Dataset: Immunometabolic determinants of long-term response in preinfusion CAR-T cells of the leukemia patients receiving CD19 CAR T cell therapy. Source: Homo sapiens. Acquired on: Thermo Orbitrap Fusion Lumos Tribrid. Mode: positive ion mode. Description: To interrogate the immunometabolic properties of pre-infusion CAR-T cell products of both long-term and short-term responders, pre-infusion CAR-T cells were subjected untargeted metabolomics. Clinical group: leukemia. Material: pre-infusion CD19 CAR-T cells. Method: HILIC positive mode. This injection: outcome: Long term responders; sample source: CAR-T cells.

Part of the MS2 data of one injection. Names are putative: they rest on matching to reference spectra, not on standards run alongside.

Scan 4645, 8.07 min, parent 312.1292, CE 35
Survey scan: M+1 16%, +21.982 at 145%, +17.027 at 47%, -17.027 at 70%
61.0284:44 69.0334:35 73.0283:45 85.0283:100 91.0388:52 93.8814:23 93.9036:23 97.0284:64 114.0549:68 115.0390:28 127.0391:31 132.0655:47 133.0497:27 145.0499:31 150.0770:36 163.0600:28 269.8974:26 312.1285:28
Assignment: Ion formula C11H22NO9+; adduct and structure open.
Peak assignments: 61.0284: C2H5O2+ | 69.0334: C4H5O+ | 73.0283: C3H5O2+ | 85.0283: C4H5O2+ | 91.0388: C3H7O3+ | 97.0284: C5H5O2+ | 114.0549: C5H8NO2+ loss of C6H14O7 | 115.0390: C5H7O3+ loss of C6H15NO6 | 127.0391: C6H7O3+ loss of C5H15NO6 | 132.0655: C5H10NO3+ loss of C6H12O6 | 133.0497: C5H9O4+ loss of C6H13NO5 | 145.0499: C6H9O4+ loss of C5H13NO5 | 150.0770: C5H12NO4+ loss of C6H10O5 | 163.0600: C6H11O5+ loss of C5H11NO4 | 312.1285: precursor

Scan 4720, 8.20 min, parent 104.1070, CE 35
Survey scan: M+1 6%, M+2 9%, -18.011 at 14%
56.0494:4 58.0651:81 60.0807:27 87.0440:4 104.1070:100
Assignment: Ion formula C5H14NO+; adduct and structure open. Class: Organonitrogen compounds. Possibly formed in the source.
Peak assignments: 56.0494: C3H6N+ loss of C2H8O | 58.0651: C3H8N+ loss of C2H6O | 60.0807: C3H10N+ loss of C2H4O | 104.1070: precursor

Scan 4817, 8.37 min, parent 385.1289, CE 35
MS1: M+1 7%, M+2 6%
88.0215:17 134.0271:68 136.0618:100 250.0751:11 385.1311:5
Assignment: [M+H]+ of C14H20N6O5S: S-adenosylhomocysteine, Nc1ncnc2c1ncn2C1OC(CSCCC(N)C(=O)O)C(O)C1O.
Peak assignments: 88.0215: C3H6NS+ | 134.0271: C4H8NO2S+ | 136.0618: C5H6N5+ protonated adenine | 385.1311: precursor
Chance of each structure for C14H20N6O5S [M+H]+: S-adenosylhomocysteine, Nc1ncnc2c1ncn2C1OC(CSCCC(N)C(=O)O)C(O)C1O, p=0.91 | something else, p=0.09

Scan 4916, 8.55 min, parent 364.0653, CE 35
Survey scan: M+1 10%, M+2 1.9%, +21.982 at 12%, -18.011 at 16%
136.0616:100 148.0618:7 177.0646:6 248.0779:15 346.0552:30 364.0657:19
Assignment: C10H15N5O8P+; most likely C10H14N5O8P as [M+H]+. No structure assigned.
Peak assignments: 136.0616: C5H6N5+ | 148.0618: C6H6N5+ | 346.0552: C10H13N5O7P+ loss of H2O | 364.0657: precursor
Chance of each structure for C10H14N5O8P [M+H]+: Fosdenopterin, Nc1nc2c(c(=O)[nH]1)NC1C(N2)OC2COP(=O)(O)OC2C1(O)O, p=0.07 | Nc1ncnc2c1ncn2C1(O)OC(COP(=O)(O)O)C(O)C1O (in silico), p=0.03 | something else, p=0.90

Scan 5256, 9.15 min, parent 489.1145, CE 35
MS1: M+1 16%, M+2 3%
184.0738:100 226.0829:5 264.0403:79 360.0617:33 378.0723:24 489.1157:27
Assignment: [M]+ of Citicoline (C14H27N4O11P2); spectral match. C[N+](C)(C)CCOP(=O)(O)OP(=O)(O)OCC1OC(n2ccc(N)nc2=O)C(O)C1O Isomers are not excluded.
Peak assignments: 184.0738: C5H15NO4P+ phosphocholine head group | 226.0829: C9H12N3O4+ | 360.0617: C10H20NO9P2+ loss of C4H7N3O2 | 378.0723: C10H22NO10P2+ loss of C4H5N3O | 489.1157: precursor

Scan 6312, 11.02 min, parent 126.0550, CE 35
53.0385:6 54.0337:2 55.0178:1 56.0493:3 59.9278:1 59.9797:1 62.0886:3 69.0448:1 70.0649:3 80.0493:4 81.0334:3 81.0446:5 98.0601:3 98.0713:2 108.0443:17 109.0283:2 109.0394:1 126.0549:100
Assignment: Ion formula C6H8NO2+; adduct and structure open.
Peak assignments: 53.0385: C4H5+ loss of C2H3NO2 | 54.0337: C3H4N+ loss of C3H4O2 | 55.0178: C3H3O+ loss of C3H5NO | 56.0493: C3H6N+ loss of C3H2O2 | 70.0649: C4H8N+ loss of C2O2 | 80.0493: C5H6N+ loss of CH2O2 | 81.0334: C5H5O+ loss of CH3NO | 98.0601: C5H8NO+ loss of CO | 108.0443: C6H6NO+ loss of H2O | 109.0283: C6H5O2+ loss of NH3 | 126.0549: precursor
